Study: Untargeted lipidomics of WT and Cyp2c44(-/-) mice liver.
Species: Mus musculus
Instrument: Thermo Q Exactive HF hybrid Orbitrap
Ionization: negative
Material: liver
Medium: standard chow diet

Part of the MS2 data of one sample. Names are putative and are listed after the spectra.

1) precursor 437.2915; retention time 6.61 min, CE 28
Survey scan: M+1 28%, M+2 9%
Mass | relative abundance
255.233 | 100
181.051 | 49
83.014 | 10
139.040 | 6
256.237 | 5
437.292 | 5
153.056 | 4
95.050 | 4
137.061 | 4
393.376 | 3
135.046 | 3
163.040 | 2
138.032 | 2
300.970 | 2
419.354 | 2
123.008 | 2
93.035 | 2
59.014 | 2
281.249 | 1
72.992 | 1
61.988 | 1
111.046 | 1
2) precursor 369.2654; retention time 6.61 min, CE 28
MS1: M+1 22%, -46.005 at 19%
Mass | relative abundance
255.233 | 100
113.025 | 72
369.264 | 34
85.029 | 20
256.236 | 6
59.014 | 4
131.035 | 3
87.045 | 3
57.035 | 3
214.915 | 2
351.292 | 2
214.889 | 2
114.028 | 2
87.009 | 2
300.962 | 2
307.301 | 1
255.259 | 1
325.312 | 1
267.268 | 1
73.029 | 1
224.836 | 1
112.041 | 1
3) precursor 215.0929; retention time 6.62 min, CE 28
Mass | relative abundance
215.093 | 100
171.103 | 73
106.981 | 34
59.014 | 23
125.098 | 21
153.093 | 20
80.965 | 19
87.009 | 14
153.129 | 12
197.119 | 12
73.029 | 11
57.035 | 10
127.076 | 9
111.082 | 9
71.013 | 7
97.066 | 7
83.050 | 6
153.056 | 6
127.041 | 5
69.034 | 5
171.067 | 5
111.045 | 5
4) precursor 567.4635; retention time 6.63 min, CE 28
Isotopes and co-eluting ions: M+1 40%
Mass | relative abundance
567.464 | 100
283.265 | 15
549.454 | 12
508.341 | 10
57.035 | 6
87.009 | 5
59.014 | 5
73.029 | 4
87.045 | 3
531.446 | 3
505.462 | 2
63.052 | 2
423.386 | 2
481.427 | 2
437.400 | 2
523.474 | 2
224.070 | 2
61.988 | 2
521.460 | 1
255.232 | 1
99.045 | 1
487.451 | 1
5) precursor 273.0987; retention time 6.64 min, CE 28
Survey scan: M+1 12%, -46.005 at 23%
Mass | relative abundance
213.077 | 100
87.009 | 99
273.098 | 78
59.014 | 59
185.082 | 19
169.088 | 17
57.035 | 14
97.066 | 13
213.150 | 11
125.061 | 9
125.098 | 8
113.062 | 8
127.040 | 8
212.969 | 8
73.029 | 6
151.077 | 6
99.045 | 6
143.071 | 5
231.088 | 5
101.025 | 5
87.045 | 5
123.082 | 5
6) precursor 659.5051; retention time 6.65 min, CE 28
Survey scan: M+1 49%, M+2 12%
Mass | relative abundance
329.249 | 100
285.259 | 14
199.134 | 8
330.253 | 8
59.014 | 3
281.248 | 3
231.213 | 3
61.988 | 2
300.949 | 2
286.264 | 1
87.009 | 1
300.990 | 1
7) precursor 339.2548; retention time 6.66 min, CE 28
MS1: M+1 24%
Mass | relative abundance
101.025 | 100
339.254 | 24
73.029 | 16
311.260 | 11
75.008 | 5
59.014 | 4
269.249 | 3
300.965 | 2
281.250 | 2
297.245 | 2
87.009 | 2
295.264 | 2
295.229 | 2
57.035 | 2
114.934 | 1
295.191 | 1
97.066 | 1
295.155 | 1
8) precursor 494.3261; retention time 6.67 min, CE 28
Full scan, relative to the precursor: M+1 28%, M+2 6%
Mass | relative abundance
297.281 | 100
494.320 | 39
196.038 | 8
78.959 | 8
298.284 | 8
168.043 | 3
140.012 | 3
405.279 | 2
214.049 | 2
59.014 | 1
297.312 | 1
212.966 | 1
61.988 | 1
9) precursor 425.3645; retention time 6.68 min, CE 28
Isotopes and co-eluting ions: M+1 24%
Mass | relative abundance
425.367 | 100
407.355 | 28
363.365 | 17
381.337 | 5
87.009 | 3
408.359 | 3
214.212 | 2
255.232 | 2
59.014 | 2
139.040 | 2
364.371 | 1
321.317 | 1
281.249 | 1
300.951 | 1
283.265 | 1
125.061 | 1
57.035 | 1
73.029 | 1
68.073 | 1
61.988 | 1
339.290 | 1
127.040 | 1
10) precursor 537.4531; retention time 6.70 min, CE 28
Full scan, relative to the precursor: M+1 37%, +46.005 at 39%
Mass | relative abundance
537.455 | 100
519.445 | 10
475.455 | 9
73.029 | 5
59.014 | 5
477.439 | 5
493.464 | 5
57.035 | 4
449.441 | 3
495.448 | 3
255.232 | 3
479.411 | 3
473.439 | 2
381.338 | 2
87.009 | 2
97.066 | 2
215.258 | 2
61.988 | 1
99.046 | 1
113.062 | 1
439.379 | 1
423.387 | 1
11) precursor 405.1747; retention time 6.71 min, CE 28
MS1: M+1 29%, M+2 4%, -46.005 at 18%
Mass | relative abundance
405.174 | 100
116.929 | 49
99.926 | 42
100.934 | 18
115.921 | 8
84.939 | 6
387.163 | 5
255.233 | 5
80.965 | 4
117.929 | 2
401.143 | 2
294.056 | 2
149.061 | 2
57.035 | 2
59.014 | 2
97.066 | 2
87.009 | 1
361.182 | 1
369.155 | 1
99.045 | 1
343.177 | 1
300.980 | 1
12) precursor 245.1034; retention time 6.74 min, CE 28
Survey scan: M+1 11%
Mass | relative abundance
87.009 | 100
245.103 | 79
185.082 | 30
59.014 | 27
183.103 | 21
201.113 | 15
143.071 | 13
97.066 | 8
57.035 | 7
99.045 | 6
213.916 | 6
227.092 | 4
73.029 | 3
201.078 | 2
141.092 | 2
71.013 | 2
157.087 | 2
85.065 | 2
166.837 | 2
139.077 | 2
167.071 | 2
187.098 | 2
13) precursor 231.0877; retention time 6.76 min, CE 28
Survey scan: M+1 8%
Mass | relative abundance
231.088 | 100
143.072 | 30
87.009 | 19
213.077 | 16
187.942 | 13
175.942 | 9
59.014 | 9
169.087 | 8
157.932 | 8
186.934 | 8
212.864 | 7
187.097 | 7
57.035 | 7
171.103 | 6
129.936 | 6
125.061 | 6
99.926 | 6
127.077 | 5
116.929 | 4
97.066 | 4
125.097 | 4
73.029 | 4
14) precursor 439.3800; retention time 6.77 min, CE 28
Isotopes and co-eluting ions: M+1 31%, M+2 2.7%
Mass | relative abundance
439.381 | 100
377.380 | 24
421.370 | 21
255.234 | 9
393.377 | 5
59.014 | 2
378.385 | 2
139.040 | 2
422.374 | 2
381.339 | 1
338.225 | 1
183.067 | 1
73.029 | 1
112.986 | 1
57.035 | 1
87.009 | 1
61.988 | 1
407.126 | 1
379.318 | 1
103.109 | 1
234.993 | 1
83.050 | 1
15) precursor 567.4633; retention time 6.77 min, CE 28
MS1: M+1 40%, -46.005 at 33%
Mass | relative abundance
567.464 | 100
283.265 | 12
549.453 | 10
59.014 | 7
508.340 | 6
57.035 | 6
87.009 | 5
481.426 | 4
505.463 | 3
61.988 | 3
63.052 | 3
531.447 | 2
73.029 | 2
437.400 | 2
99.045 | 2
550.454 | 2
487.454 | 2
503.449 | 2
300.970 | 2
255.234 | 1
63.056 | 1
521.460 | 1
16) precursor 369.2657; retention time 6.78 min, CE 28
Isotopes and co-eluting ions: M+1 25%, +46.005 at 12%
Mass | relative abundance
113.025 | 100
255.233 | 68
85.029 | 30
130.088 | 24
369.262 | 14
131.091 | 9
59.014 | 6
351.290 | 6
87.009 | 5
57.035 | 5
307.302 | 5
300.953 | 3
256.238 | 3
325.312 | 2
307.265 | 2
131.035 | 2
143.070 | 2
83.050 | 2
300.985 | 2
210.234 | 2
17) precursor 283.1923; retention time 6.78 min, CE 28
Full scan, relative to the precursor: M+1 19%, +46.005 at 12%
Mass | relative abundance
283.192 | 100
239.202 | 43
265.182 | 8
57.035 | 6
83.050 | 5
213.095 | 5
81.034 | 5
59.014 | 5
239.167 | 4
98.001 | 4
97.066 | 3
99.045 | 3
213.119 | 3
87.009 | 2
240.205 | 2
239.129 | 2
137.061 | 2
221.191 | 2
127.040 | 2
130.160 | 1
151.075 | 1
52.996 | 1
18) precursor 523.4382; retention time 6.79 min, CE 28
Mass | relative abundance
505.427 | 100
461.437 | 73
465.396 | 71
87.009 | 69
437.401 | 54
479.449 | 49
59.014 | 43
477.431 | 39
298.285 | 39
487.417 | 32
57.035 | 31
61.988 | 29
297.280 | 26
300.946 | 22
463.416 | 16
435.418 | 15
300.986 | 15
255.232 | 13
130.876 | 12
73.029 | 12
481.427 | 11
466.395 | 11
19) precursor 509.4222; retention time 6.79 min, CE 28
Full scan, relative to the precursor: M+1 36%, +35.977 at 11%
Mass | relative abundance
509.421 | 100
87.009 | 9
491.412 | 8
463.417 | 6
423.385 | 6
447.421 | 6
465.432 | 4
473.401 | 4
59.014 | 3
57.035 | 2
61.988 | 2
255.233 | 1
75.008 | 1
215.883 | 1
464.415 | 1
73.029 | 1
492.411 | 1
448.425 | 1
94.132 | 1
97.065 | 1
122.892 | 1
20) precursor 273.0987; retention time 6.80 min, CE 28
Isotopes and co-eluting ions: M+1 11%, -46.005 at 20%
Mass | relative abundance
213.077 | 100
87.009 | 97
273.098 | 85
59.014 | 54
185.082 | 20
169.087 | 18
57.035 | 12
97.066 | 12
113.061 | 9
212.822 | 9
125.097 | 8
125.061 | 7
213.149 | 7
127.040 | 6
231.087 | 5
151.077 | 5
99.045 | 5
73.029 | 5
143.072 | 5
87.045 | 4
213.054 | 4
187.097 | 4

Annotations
1 (437.2915): Ion formula C25H41O6-; adduct and structure open.
2 (369.2654): Ion formula C21H37O5-; adduct and structure open. Class: Fatty Acyls.
3 (215.0929): Ion formula C10H15O5-; adduct and structure open.
4 (567.4635): Ion formula C34H63O6-; adduct and structure open.
5 (273.0987): Ion formula C12H17O7-; adduct and structure open.
6 (659.5051): Ion formula C44H67O4-; adduct and structure open. Class: Fatty Acyls.
7 (339.2548): Likely formula C20H36O4 ([M-H]-, ion C20H35O4-).
8 (494.3261): LPE 19:0, C24H50NO7P, [M-H]-; lysophosphatidylethanolamine by its class-specific fragments. Branching and the place of the chain on the backbone are not determined.
9 (425.3645): Unassigned.
10 (537.4531): Ion formula C33H61O5-; adduct and structure open.
11 (405.1747): Unassigned.
12 (245.1034): Ion formula C11H17O6-; adduct and structure open.
13 (231.0877): Ion formula C10H15O6-; adduct and structure open.
14 (439.3800): Ion formula C27H51O4-; adduct and structure open.
15 (567.4633): Ion formula C34H63O6-; adduct and structure open.
16 (369.2657): Ion formula C21H37O5-; adduct and structure open. Class: Fatty Acyls.
17 (283.1923): Likely formula C16H28O4 ([M-H]-, ion C16H27O4-).
18 (523.4382): Ion formula C32H59O5-; adduct and structure open.
19 (509.4222): Ion formula C31H57O5-; adduct and structure open.
20 (273.0987): Ion formula C12H17O7-; adduct and structure open.
